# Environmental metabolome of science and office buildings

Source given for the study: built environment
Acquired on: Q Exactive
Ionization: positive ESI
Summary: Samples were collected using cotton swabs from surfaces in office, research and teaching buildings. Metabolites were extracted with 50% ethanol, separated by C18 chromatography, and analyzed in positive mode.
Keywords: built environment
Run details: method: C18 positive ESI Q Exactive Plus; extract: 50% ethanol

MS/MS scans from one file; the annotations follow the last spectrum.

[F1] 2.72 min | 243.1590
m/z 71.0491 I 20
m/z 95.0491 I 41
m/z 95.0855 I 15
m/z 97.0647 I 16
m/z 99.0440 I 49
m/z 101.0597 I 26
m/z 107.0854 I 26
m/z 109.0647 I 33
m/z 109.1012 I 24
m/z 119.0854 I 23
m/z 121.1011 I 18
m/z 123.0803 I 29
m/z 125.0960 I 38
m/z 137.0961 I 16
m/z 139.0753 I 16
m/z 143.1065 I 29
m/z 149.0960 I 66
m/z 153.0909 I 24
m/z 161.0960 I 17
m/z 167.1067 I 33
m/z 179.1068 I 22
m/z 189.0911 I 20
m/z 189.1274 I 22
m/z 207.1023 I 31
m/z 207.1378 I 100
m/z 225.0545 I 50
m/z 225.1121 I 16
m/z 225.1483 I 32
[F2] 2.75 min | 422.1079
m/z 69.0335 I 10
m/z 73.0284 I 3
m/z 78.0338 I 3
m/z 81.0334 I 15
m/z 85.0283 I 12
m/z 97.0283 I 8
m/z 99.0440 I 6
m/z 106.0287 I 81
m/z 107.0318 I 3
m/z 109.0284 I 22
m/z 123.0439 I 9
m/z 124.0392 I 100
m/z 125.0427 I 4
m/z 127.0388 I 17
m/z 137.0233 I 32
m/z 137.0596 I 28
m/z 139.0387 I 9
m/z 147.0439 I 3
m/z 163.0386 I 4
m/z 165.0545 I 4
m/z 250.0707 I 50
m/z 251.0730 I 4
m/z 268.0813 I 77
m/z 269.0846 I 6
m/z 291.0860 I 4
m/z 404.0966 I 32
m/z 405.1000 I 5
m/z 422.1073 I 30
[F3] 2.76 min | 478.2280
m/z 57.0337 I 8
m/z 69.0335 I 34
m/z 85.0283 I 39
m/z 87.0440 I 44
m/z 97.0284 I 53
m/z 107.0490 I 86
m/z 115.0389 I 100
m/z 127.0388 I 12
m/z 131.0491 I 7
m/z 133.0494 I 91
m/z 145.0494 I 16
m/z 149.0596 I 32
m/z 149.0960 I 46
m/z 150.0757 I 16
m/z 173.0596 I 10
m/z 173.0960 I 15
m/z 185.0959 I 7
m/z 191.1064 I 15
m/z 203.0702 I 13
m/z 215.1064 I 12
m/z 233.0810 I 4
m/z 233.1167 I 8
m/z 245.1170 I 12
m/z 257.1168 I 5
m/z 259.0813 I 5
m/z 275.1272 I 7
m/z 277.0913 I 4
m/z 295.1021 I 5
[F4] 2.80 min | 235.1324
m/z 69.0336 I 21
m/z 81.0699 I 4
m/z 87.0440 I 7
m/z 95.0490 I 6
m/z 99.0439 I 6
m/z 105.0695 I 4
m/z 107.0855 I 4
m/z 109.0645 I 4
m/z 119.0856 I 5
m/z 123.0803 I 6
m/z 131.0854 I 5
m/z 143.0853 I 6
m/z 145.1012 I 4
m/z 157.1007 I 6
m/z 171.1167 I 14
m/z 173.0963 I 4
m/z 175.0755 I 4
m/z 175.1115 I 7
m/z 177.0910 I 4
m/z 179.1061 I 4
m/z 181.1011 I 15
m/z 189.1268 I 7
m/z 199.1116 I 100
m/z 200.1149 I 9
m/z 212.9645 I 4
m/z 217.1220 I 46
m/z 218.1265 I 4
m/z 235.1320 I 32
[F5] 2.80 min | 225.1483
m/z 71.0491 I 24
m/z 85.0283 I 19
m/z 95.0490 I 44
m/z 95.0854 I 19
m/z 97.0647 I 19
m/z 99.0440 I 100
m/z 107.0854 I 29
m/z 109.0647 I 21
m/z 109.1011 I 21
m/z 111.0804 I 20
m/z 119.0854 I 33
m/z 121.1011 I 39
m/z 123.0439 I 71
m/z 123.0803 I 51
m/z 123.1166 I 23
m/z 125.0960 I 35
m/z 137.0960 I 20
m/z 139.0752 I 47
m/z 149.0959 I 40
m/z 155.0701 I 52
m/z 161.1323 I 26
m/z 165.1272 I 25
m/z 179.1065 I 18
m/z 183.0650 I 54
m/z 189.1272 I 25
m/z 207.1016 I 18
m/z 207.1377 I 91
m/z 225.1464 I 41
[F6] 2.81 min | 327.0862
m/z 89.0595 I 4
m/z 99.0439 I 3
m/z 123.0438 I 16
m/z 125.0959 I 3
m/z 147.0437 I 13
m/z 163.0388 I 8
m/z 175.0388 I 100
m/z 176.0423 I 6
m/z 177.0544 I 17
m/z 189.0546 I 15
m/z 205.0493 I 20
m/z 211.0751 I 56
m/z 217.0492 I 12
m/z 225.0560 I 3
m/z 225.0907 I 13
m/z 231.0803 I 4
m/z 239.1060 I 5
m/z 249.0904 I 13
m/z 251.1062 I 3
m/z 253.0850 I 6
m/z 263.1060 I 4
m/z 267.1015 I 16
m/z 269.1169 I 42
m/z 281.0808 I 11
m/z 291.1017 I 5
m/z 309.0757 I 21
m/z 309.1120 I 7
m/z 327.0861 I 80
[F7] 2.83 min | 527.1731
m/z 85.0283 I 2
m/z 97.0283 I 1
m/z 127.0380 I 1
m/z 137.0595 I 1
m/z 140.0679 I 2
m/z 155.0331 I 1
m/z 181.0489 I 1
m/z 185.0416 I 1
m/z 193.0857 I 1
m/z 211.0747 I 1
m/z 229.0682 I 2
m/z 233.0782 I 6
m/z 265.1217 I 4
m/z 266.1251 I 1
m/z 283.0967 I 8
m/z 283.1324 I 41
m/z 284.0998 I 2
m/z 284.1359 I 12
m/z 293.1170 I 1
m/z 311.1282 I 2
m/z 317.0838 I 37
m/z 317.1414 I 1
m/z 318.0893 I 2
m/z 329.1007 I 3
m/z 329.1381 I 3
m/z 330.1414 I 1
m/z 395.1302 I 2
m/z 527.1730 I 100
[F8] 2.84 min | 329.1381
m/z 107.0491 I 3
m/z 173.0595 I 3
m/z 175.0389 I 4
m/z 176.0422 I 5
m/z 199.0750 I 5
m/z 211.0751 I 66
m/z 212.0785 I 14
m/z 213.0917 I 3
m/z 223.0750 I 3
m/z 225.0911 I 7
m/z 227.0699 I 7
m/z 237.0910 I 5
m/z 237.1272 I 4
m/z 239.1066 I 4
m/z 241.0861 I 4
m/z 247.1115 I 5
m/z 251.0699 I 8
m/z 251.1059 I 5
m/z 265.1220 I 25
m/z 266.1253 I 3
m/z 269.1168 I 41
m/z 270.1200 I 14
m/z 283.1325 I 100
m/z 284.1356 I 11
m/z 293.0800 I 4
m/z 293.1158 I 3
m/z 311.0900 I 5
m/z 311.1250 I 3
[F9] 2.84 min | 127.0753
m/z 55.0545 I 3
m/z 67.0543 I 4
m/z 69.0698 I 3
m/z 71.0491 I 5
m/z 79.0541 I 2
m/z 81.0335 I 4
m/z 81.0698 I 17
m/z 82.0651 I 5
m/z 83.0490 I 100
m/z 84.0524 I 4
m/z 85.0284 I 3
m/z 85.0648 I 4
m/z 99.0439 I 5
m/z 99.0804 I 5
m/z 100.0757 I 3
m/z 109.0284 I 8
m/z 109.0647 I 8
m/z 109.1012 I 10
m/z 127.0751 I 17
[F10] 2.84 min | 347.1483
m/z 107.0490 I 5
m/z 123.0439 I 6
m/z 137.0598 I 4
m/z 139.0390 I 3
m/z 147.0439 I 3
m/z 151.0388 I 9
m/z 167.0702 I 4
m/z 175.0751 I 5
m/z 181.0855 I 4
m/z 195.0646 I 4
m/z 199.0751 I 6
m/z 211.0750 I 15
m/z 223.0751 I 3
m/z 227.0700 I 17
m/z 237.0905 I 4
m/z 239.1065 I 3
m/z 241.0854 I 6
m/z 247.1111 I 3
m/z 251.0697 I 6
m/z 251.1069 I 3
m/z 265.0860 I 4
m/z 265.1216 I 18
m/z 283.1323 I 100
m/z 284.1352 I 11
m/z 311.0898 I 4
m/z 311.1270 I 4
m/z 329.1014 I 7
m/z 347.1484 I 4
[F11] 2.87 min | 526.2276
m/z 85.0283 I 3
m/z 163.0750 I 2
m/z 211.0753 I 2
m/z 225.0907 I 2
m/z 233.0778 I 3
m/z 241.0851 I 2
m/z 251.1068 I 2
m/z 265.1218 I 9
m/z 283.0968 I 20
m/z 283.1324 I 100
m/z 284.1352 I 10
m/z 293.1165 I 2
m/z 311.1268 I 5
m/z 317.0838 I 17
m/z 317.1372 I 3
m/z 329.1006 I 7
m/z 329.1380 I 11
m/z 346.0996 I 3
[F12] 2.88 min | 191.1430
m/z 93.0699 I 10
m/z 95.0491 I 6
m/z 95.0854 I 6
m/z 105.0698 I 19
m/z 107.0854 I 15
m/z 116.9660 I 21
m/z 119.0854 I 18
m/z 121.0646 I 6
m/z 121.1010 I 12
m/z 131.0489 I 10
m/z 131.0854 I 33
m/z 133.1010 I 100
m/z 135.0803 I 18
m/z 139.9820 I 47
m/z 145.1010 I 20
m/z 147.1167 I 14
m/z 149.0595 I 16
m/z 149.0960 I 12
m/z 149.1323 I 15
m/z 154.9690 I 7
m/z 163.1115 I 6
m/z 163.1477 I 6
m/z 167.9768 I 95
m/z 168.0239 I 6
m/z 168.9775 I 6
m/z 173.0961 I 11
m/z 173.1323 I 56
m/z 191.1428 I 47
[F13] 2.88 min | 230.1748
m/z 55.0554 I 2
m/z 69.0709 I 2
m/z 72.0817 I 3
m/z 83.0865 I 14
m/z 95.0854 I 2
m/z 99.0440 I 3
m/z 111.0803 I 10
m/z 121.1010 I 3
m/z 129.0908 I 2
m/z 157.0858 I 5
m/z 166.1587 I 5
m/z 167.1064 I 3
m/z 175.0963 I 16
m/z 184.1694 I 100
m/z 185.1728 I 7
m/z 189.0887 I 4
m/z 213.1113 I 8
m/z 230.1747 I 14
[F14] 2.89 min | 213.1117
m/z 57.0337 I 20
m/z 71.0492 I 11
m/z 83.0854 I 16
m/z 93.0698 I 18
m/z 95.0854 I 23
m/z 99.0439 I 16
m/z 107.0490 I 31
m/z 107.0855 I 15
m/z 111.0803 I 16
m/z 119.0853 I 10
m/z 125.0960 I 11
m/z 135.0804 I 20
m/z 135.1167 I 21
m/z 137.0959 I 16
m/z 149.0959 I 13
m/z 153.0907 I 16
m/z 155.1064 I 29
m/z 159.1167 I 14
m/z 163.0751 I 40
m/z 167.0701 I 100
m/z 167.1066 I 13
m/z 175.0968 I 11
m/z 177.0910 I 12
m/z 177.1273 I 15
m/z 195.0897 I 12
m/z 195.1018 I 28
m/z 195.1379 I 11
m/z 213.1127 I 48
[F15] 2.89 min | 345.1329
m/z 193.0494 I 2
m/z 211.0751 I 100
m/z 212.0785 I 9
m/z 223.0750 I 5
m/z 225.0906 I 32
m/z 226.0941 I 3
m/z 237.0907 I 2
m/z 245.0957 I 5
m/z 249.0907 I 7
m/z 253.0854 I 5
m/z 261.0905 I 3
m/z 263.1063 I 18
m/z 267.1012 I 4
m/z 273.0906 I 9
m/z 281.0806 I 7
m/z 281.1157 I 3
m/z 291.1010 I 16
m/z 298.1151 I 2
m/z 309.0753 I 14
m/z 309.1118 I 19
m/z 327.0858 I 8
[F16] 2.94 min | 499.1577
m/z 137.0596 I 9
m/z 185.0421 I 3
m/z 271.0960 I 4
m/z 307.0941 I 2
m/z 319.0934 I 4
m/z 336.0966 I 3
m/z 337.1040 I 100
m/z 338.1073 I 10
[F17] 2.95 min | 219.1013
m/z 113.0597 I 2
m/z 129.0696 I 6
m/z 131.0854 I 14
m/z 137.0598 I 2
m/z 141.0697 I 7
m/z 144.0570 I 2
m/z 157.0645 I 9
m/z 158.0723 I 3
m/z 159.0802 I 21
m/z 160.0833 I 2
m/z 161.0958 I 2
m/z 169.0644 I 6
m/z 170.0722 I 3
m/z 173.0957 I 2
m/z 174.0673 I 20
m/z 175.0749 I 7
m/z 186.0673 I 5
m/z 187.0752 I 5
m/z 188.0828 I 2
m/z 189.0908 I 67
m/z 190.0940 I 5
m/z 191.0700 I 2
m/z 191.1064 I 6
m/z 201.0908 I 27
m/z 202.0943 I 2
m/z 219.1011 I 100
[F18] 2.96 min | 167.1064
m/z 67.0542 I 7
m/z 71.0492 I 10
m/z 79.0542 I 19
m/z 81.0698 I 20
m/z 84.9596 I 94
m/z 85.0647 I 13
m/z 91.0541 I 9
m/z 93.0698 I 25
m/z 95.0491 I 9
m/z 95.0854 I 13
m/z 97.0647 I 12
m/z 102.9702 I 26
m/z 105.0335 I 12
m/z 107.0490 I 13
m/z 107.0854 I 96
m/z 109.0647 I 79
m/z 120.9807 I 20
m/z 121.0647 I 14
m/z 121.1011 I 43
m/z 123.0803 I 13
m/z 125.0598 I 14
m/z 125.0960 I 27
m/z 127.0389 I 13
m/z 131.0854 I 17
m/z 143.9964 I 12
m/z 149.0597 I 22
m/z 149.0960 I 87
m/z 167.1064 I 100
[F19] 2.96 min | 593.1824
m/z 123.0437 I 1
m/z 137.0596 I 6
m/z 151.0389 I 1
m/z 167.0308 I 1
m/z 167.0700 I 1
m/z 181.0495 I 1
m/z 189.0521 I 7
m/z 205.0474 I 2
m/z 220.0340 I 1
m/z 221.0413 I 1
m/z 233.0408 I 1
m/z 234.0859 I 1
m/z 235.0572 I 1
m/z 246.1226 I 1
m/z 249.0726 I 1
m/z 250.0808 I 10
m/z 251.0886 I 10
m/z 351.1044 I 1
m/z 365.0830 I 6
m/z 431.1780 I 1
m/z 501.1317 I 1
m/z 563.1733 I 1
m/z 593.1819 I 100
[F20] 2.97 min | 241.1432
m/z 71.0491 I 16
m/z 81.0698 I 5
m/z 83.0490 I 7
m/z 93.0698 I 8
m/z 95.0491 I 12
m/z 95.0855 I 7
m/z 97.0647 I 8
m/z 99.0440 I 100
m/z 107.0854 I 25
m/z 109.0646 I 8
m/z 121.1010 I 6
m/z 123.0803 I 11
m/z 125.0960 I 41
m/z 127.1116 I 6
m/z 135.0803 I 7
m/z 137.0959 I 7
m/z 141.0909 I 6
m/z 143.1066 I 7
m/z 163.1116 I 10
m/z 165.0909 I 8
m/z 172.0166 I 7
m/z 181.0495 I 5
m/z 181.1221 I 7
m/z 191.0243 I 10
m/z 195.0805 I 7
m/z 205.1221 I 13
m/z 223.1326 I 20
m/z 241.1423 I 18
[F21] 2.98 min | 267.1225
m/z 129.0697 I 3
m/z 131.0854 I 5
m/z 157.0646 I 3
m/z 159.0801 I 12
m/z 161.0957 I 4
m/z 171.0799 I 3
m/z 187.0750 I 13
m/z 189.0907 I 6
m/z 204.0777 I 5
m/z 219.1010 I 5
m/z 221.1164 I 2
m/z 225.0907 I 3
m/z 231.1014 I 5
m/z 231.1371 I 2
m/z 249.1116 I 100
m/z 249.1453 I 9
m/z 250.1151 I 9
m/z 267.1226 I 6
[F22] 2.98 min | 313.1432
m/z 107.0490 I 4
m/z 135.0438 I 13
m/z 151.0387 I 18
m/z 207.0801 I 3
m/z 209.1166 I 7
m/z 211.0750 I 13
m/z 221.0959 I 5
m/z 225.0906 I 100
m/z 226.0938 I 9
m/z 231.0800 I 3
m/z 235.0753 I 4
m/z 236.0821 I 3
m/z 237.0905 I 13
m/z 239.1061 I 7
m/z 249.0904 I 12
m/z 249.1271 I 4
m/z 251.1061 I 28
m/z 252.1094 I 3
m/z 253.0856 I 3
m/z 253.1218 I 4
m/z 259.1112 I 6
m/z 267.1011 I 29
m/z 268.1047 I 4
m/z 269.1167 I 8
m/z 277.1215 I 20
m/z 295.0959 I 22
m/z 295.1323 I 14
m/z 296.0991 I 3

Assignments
F1 (243.1590): Main product ions: 207.1378 C13H19O2+, 149.0960 C10H13O+. Ion C13H23O4+, likely [M+H]+ of C13H22O4; structure open. (p = 0.91)
F2 (422.1079): Fragment formulas: 268.0813 C12H14NO6+, 124.0392 C6H6NO2+, 106.0287 C6H4NO+. The ion is C19H20NO10+. (p = 1.00)
F3 (478.2280): Fragment formulas: 133.0494 C5H9O4+, 115.0389 C5H7O3+, 107.0490 C7H7O+, 97.0284 C5H5O2+. [M+NH4]+ of C21H32O11; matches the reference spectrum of CC(CCc1ccc(O)cc1)OC1OC(COC2OCC(O)(CO)C2O)C(O)C(O)C1O. Regioisomers cannot be ruled out by MS2.
F4 (235.1324): The ion is C14H19O3+. (p = 1.00)
F5 (225.1483): Main product ions: 207.1377 C13H19O2+, 155.0701 C8H11O3+, 123.0439 C7H7O2+, 99.0440 C5H7O2+. The ion is C13H21O3+. (p = 1.00)
F6 (327.0862): The ion is C18H15O6+.
F7 (527.1731): Ion C22H32NaO13+, likely [M+Na]+ of C22H32O13; structure open.
F8 (329.1381): Peaks explained: 283.1325 C18H19O3+, 269.1168 C17H17O3+, 265.1220 C18H17O2+, 211.0751 C14H11O2+. The ion is C19H21O5+. (p = 1.00)
F9 (127.0753): Assigned ions: 83.0490 C5H7O+, 81.0698 C6H9+. The ion is C7H11O2+. May be an in-source fragment. (p = 1.00)
F10 (347.1483): Ion C19H23O6+, likely [M+H]+ of C19H22O6; structure open.
F11 (526.2276): Peaks explained: 329.1380 C19H21O5+, 283.1324 C18H19O3+, 283.0968 C17H15O4+, 265.1218 C18H17O2+. Ion C25H36NO11+, likely [M+NH4]+ of C25H32O11; structure open. (p = 0.93)
F12 (191.1430): The ion is C13H19O+.
F13 (230.1748): Fragments: 184.1694 C11H22NO+, 166.1587 C11H20N+, 111.0803 C7H11O+. Ion C12H24NO3+, likely [M+H]+ of C12H23NO3; structure open. (p = 0.98)
F14 (213.1117): The ion is C11H17O4+.
F15 (345.1329): Ion C19H21O6+, likely [M+H]+ of C19H20O6; structure open.
Structure candidates for C19H20O6 [M+H]+, most likely first: carpinontriol B, O=C1CCc2ccc(O)c(c2)-c2cc(ccc2O)CC(O)C(O)C1O: 0.13; Carpinontriol A, O=C1CC(O)C(O)Cc2ccc(O)c(c2)-c2cc(ccc2O)CC1O: 0.11; O=C1CC(O)Cc2ccc(O)c(c2)-c2cc(ccc2O)CC(O)C1O: 0.04; none of these: 0.72
F16 (499.1577): No confident match or formula.
F17 (219.1013): The ion is C13H15O3+.
F18 (167.1064): The ion is C10H15O2+.
F19 (593.1824): Fragments: 365.0830 C15H18NaO9+, 251.0886 C11H16NaO5+, 189.0521 C9H10NaO3+. Ion C26H34NaO14+, likely [M+Na]+ of C26H34O14; structure open. (p = 0.99).
Structure candidates for C26H34O14 [M+Na]+, most likely first: COc1cc(C(=O)OCC2OC(Oc3c(OC)cc(CC(O)CO)cc3OC)C(O)C(O)C2O)cc(OC)c1O (in silico): 0.16; none of these: 0.84
F20 (241.1432): Ion C13H21O4+, likely [M+H]+ of C13H20O4; structure open.
Structure candidates for C13H20O4 [M+H]+, most likely first: 6,6-dimethylundecane-2,5,7,10-tetrone, CC(=O)CCC(=O)C(C)(C)C(=O)CCC(C)=O (in silico): 0.13; tridecane-2,5,9,12-tetrone, CC(=O)CCC(=O)CCCC(=O)CCC(C)=O: 0.08; CC12CCC3(OO1)C(C)(C)CCC(=O)C3(C)O2: 0.03; none of these: 0.76
F21 (267.1225): Ion C14H19O5+, likely [M+H]+ of C14H18O5; structure open.
F22 (313.1432): The ion is C19H21O4+.
